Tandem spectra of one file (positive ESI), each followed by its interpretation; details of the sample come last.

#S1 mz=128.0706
{"peaks": [[55.0543, 7, "C4H7+"], [67.0417, 9], [68.0496, 2], [69.0574, 4], [70.0652, 8, "C4H8N+"], [80.0496, 2], [82.0652, 100, "C5H8N+"], [84.0808, 75, "C5H10N+"], [85.0648, 3], [100.0757, 8, "C5H10NO+"], [128.0705, 92, "precursor"]]}
Annotation?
Ion formula C6H10NO2+; adduct and structure open. Estimated probability 1.00. RT 327 s. CE 35.

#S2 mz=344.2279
{"peaks": [[73.0470, 1], [75.0263, 2], [87.0443, 3], [89.0599, 100, "C4H9O2+"], [93.0368, 1], [112.0997, 4], [133.0860, 59, "C6H13O3+"], [177.1122, 13, "C8H17O4+"], [195.1227, 1], [221.1384, 2], [239.1489, 2], [256.0344, 3], [283.1756, 3], [300.0244, 2], [327.2013, 29, "C14H31O8+"]]}
What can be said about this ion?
heptaethylene glycol, OCCOCCOCCOCCOCCOCCOCCO; C14H30O8, [M+NH4]+. No standard was run. Likely class: Organooxygen compounds. Estimated probability 0.96. RT 359 s. CE 35.
Possible structures for C14H30O8 [M+NH4]+ (probability): heptaethylene glycol, OCCOCCOCCOCCOCCOCCOCCO: 96% | not listed: 4%

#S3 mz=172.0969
{"peaks": [[55.0543, 2, "C4H7+"], [58.0652, 5, "C3H8N+"], [69.0336, 25, "C4H5O+"], [70.0652, 1, "C4H8N+ pyrrolinium (proline/pyrrolidine immonium)"], [98.0601, 2, "C5H8NO+"], [98.0965, 6, "C6H12N+"], [126.0913, 100, "C7H12NO+"], [172.0969, 1, "precursor"]]}
Identity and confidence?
Levetiracetam acid, C8H13NO3, [M+H]+, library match (level 2). SMILES CCC(C(=O)O)N1CCCC1=O. RT 342 s. CE 35.

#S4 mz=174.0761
{"peaks": [[70.0652, 29, "C4H8N+"], [82.0652, 18, "C5H8N+"], [84.0808, 21, "C5H10N+"], [114.0549, 36, "C5H8NO2+"], [128.0705, 100, "C6H10NO2+"], [146.0600, 2]]}
Annotation?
C7H12NO4+; most likely C7H11NO4 as [M+H]+. No structure assigned. Estimated probability 0.88. RT 327 s. CE 35.

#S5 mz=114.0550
{"peaks": [[68.0496, 6, "C4H6N+"], [69.0699, 3], [70.0652, 100, "C4H8N+"], [79.0543, 2], [96.0808, 1], [114.0549, 15, "precursor"]]}
Identity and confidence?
C5H8NO2+; most likely C5H7NO2 as [M+H]+. No structure assigned. Estimated probability 0.95. RT 327 s. CE 35.
Possible structures for C5H7NO2 [M+H]+ (probability): 3,4-Dihydro-2H-pyrrole-5-carboxylic acid, O=C(O)C1=NCCC1: 12% | 6-oxa-1-azabicyclo[3.2.0]heptan-7-one, O=C1OC2CCCN12: 5% | not listed: 83%

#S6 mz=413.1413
{"peaks": [[74.0603, 1, "C3H8NO+"], [102.0551, 1, "C4H8NO2+"], [120.0656, 11, "C4H10NO3+"], [136.0619, 100, "C5H6N5+ protonated adenine"], [162.0412, 70, "C6H4N5O+"], [281.0995, 68, "C10H13N6O4+"]]}
Which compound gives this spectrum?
Level 2: N6-Threonylcarbamoyladenosine | C15H20N6O8 | [M+H]+ | C1(O)C(O)C(CO)OC1n1cnc2c(NC(=O)NC(C(=O)O)C(C)O)ncnc21 No standard was run, so an isomer is possible. Compound class: Purine nucleosides. RT 358 s. CE 35.

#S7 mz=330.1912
{"peaks": [[60.0810, 15, "C3H10N+"], [79.0545, 5, "C6H7+"], [81.0701, 9, "C6H9+"], [85.0286, 100, "C4H5O2+"], [95.0857, 25, "C7H11+"], [105.0700, 14, "C8H9+"], [109.0649, 3], [123.0805, 65, "C8H11O+"], [125.1077, 2], [133.0650, 3], [144.1020, 6, "C7H14NO2+"], [146.0126, 3], [151.0754, 51, "C9H11O2+"], [169.0861, 9, "C9H13O3+"], [181.0647, 5, "C13H9O+"], [199.0753, 4], [225.0547, 12], [243.0654, 5], [253.1071, 10, "C13H17O5+"], [269.0445, 6], [287.0554, 13], [330.1911, 66, "precursor"]]}
Best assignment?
Lipid: CAR 9:2;O2 (C16H27NO6, [M+H]+). The places of the oxygens and of any double bond are not determined. RT 343 s. CE 35.

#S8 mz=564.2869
{"peaks": [[87.0441, 3], [89.0597, 59, "C4H9O2+"], [133.0858, 40, "C6H13O3+"], [141.0180, 2], [177.1119, 12, "C8H17O4+"], [221.1384, 2], [239.1489, 1], [283.1755, 3], [327.2004, 2], [331.0447, 2], [371.2273, 100, "C16H35O9+"], [372.2304, 1], [564.2862, 8, "precursor"]]}
What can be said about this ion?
C22H46NO15+; most likely C22H42O15 as [M+NH4]+. No structure assigned. Likely class: Organooxygen compounds. Estimated probability 0.99. RT 375 s. CE 35.
Possible structures for C22H42O15 [M+NH4]+ (probability): O=C(O)C1OC(OCCOCCOCCOCCOCCOCCOCCOCCO)C(O)C(O)C1O (in silico): 16% | not listed: 84%

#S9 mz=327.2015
{"peaks": [[87.0441, 3], [89.0598, 100, "C4H9O2+"], [107.0703, 1], [133.0859, 51, "C6H13O3+"], [177.1120, 8, "C8H17O4+"], [195.1226, 1], [239.1487, 2], [255.1013, 1], [283.1753, 2], [327.2013, 4, "precursor"]]}
Identity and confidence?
Ion formula C14H31O8+; adduct and structure open. Likely class: Organooxygen compounds. Estimated probability 1.00. RT 357 s. CE 35.

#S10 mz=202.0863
{"peaks": [[115.0543, 10, "C9H7+"], [117.0574, 7], [130.0653, 2], [132.0811, 3], [142.0653, 7, "C10H8N+"], [143.0730, 20, "C10H9N+•"], [144.0445, 12, "C9H6NO+"], [145.0523, 17, "C9H7NO+•"], [160.0758, 100, "C10H10NO+"], [170.0602, 9, "C11H8NO+"], [202.0866, 9, "precursor"]]}
What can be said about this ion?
Ion formula C12H12NO2+; adduct and structure open. Likely class: Indoles and derivatives. Estimated probability 1.00. RT 352 s. CE 35.

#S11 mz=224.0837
{"peaks": [[67.0544, 5, "C5H7+"], [72.0809, 2], [82.8842, 2], [91.0543, 6, "C7H7+"], [108.0165, 2], [125.0152, 100, "C7H6Cl+"], [129.0698, 3], [138.9945, 5, "C7H4ClO+"], [141.0097, 3], [144.0934, 3], [149.0229, 3], [151.0308, 5, "C9H8Cl+"], [153.0699, 3], [154.0781, 5], [163.0309, 6, "C10H8Cl+"], [165.0098, 3], [179.0621, 19, "C11H12Cl+"], [189.0461, 4], [191.8039, 2], [204.9901, 2], [207.0570, 24, "C12H12ClO+"], [224.0836, 6, "precursor"]]}
Identity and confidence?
Ion formula C12H15ClNO+; adduct and structure open. Likely class: Benzene and substituted derivatives. Estimated probability 1.00. RT 354 s. CE 35.

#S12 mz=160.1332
{"peaks": [[51.9401, 1], [55.0543, 19, "C4H7+"], [56.0496, 18, "C3H6N+"], [60.0445, 7, "C2H6NO+"], [69.0699, 3], [70.0652, 1], [74.0601, 12, "C3H8NO+"], [86.0601, 22, "C4H8NO+"], [88.0393, 6, "C3H6NO2+"], [97.1012, 5, "C7H13+"], [101.0472, 1], [102.0549, 4], [114.0549, 9], [114.1277, 100, "C7H16N+"], [118.0651, 2], [132.0655, 22], [160.1329, 1, "precursor"]]}
Annotation?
Ion formula C8H18NO2+; adduct and structure open. Likely class: Carboxylic acids and derivatives. Estimated probability 1.00. RT 356 s. CE 35.

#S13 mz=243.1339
{"peaks": [[55.0180, 1], [56.0495, 1], [69.0699, 16, "C5H9+"], [71.0855, 1], [72.0808, 1], [83.0604, 10, "C4H7N2+"], [84.0444, 66, "C4H6NO+"], [97.0648, 3], [101.0709, 4], [102.0549, 2], [114.0913, 11, "C6H12NO+"], [129.0658, 13, "C5H9N2O2+"], [130.0497, 100, "C5H8NO3+"], [147.0762, 11, "C5H11N2O3+"]]}
Annotation?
C11H19N2O4+; most likely C11H18N2O4 as [M+H]+. No structure assigned. Likely class: Carboxylic acids and derivatives. Estimated probability 0.74. RT 353 s. CE 35.

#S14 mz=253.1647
{"peaks": [[57.0700, 9], [59.0492, 100, "C3H7O+"], [81.0699, 9], [89.0597, 56, "C4H9O2+"], [94.1158, 6], [103.0753, 66, "C5H11O2+"], [112.9929, 6], [133.0858, 21, "C6H13O3+"], [147.1013, 8, "C7H15O3+"]]}
Identity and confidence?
[M+H]+ of 2,5,8,11,14-Pentaoxahexadecan-16-ol (C11H24O6); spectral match. COCCOCCOCCOCCOCCO No standard was run, so an isomer is possible. Class: Organooxygen compounds. RT 350 s. CE 35.

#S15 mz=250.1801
{"peaks": [[60.0274, 3], [69.0700, 4], [81.0699, 9, "C6H9+"], [84.9599, 3], [91.9134, 3], [102.9757, 3], [105.0699, 7], [107.0491, 100, "C7H7O+"], [107.0859, 4], [116.0707, 5], [117.0739, 6], [121.0648, 9, "C8H9O+"], [133.0647, 83, "C9H9O+"], [141.0699, 3], [145.0647, 19], [159.0803, 22], [164.8078, 4], [166.9760, 3], [201.1273, 30, "C14H17O+"], [232.1694, 51, "C15H22NO+"], [232.2729, 3], [250.1800, 27, "precursor"]]}
Identity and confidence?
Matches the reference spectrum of N,O-Didesvenlafaxine. Formula C15H23NO2, ion [M+H]+, structure CNCC(c1ccc(O)cc1)C1(O)CCCCC1. (Organooxygen compounds). RT 368 s. CE 35.

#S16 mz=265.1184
{"peaks": [[83.0605, 7, "C4H7N2+"], [84.0445, 56, "C4H6NO+"], [91.0543, 38, "C7H7+ benzyl/tropylium"], [101.0710, 3, "C4H9N2O+"], [102.0550, 2, "C4H8NO2+"], [129.0659, 11, "C5H9N2O2+"], [130.0498, 100, "C5H8NO3+"], [136.0757, 15, "C8H10NO+"], [147.0763, 9, "C5H11N2O3+"]]}
Which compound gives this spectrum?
[M+H]+, C13H16N2O4, NC(=O)CCC(NC(=O)Cc1ccccc1)C(=O)O, Phenylacetylglutamine [level 2]. Class: Organic acids and derivatives > Carboxylic acids and derivatives. RT 331 s. CE 35.

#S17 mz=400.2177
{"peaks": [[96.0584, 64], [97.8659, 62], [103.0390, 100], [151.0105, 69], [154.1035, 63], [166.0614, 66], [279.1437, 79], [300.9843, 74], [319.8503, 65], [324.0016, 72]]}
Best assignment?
Unassigned. RT 375 s. CE 35.

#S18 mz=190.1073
{"peaks": [[55.0544, 6, "C4H7+"], [56.0495, 81, "C3H6N+"], [57.0529, 52], [58.0652, 19, "C3H8N+"], [58.9951, 12], [59.0686, 5], [69.0700, 7, "C5H9+"], [70.0653, 7, "C4H8N+"], [72.0808, 47, "C4H10N+"], [74.0601, 20, "C3H8NO+"], [84.0445, 13, "C4H6NO+"], [85.0523, 18], [86.0601, 54, "C4H8NO+"], [86.0965, 11, "C5H12N+"], [88.0392, 6, "C3H6NO2+"], [101.0420, 13], [102.0549, 100, "C4H8NO2+"], [103.0583, 89], [116.0706, 6, "C5H10NO2+"], [144.0654, 39, "C6H10NO3+"], [144.0845, 10], [144.1019, 16, "C7H14NO2+"]]}
Which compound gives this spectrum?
Ion formula C8H16NO4+; adduct and structure open. Likely class: Carboxylic acids and derivatives. Estimated probability 0.99. RT 339 s. CE 35.

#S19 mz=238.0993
{"peaks": [[56.0497, 10, "C3H6N+"], [57.0531, 4], [67.0547, 2], [102.0554, 8], [103.0587, 8], [104.0594, 4], [125.0156, 100, "C7H6Cl+ chlorobenzyl"], [128.0623, 4], [134.0703, 3], [144.0938, 2], [146.0966, 4], [151.0313, 5, "C9H8Cl+"], [152.0264, 4], [154.0784, 4], [161.0644, 3], [163.0315, 8, "C10H8Cl+"], [165.0110, 3], [179.0627, 19, "C11H12Cl+"], [189.0475, 3], [207.0579, 18, "C12H12ClO+"], [220.0896, 15, "C13H15ClN+"], [238.1001, 20, "precursor"]]}
Which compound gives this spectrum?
Ketamine, CNC1(c2ccccc2Cl)CCCCC1=O; C13H16ClNO, [M+H]+. No standard was run. Likely class: Benzene and substituted derivatives. Estimated probability 0.93. RT 359 s. CE 35.
Possible structures for C13H16ClNO [M+H]+ (probability): Ketamine, CNC1(c2ccccc2Cl)CCCCC1=O: 93% | not listed: 7%

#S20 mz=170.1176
{"peaks": [[55.0180, 2], [55.0544, 2], [56.0496, 3], [60.0445, 2], [67.0543, 28, "C5H7+"], [69.0700, 9, "C5H9+"], [79.0543, 11, "C6H7+"], [81.0699, 10, "C6H9+"], [84.0444, 18, "C4H6NO+"], [91.0542, 3], [92.0497, 4], [93.0573, 7], [93.0699, 8, "C7H9+"], [95.0491, 2], [95.0855, 100, "C7H11+"], [107.0855, 8, "C8H11+"], [109.0650, 3], [109.1012, 16, "C8H13+"], [123.0803, 21, "C8H11O+"], [124.1119, 9, "C8H14N+"], [152.1068, 62, "C9H14NO+"], [170.1175, 49, "precursor"]]}
Annotation?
C9H16NO2+; most likely C9H15NO2 as [M+H]+. No structure assigned. Estimated probability 0.79. RT 346 s. CE 35.

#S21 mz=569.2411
{"peaks": [[235.0921, 2], [393.2091, 100, "C16H34NaO9+"], [394.2128, 1], [569.2413, 29, "precursor"]]}
Which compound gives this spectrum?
C22H42NaO15+; most likely C22H42O15 as [M+Na]+. No structure assigned. Likely class: Organooxygen compounds. Another ion of the same compound would help confirm this. Estimated probability 0.92. RT 374 s. CE 35.

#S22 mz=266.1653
{"peaks": [[58.0653, 20, "C3H8N+"], [59.0687, 5], [66.0508, 1], [70.0654, 6, "C4H8N+"], [72.0810, 63, "C4H10N+"], [88.0759, 3], [108.0527, 2], [110.0602, 2], [115.0543, 2, "C9H7+"], [120.0811, 1], [126.0918, 1], [134.0450, 1], [194.0840, 2], [195.0917, 100, "C13H11N2+"], [207.1624, 1], [209.1075, 11, "C14H13N2+"], [223.1233, 2, "C15H15N2+"], [235.1236, 2, "C16H15N2+"], [236.1778, 1], [245.1835, 2], [248.1920, 2], [266.1653, 43, "precursor"]]}
Best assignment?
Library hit: Mirtazapine; C17H19N3; [M+H]+; CN1CCN2c3ncccc3Cc3ccccc3C2C1. Compound class: Organoheterocyclic compounds > Piperazinoazepines. RT 368 s. CE 35.

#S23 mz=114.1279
{"peaks": [[55.0181, 5], [55.0543, 100, "C4H7+"], [56.0496, 10, "C3H6N+"], [68.0496, 27], [69.0700, 24, "C5H9+"], [70.0652, 12, "C4H8N+"], [79.0543, 14], [86.0602, 13], [96.0443, 4], [96.0808, 11], [97.0648, 5], [97.1013, 9, "C7H13+"], [98.8876, 4], [114.1277, 55, "precursor"]]}
Best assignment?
C7H16N+; most likely C7H15N as [M+H]+. No structure assigned. Estimated probability 0.97. RT 355 s. CE 35.
Possible structures for C7H15N [M+H]+ (probability): Azocane, C1CCCNCCC1: 10% | 2,6-Dimethylpiperidine, CC1CCCC(C)N1: 5% | 2-ethylpiperidine, CCC1CCCCN1: 5% | 4-ethylpiperidine, CCC1CCNCC1: 4% | not listed: 76%

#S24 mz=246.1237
{"peaks": [[56.0495, 31, "C3H6N+"], [83.0604, 100, "C4H7N2+"], [85.0760, 4, "C4H9N2+"], [94.0651, 10, "C6H8N+"], [95.0491, 6], [104.0495, 73, "C7H6N+"], [105.0447, 1, "C6H5N2+"], [111.0552, 1, "C5H7N2O+"], [119.0604, 1], [145.0759, 3, "C9H9N2+"], [145.0884, 1], [146.0599, 3, "C9H8NO+"], [159.0552, 2, "C9H7N2O+"], [159.0915, 13, "C10H11N2+"], [172.0631, 2], [173.0709, 4, "C10H9N2O+"], [187.0864, 6, "C11H11N2O+"], [189.0895, 1], [204.1130, 36, "C11H14N3O+"], [213.0896, 2], [228.1130, 69, "C13H14N3O+"], [246.1235, 14, "precursor"]]}
Best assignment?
4-Acetamidoantipyrine, C13H15N3O2, [M+H]+, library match (level 2). SMILES CC(=O)Nc1c(C)n(C)n(-c2ccccc2)c1=O. Compound class: Azoles. RT 334 s. CE 35.

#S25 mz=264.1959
{"peaks": [[58.0652, 100, "C3H8N+ dimethyliminium"], [81.0699, 1, "C6H9+"], [107.0491, 15, "C7H7O+"], [133.0647, 8, "C9H9O+"], [145.0646, 2, "C10H9O+"], [159.0803, 2], [201.1272, 3, "C14H17O+"], [246.1850, 12, "C16H24NO+"], [264.1956, 8, "precursor"]]}
Annotation?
[M+H]+ of Desvenlafaxine (C16H25NO2); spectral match. N(C)(C)CC(c1ccc(O)cc1)C1(O)CCCCC1. (Organic oxygen compounds / Organooxygen compounds). RT 368 s. CE 35.

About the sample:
Instrument: Thermo Orbitrap ID-X tribrid
Sample: run type: pooled QC; material: Blood (plasma); chromatography: Reversed phase; Thermo Accucore C18 (100 2.1mm, 2.6um)
Dataset: Metabolomics of COVID patients
Repository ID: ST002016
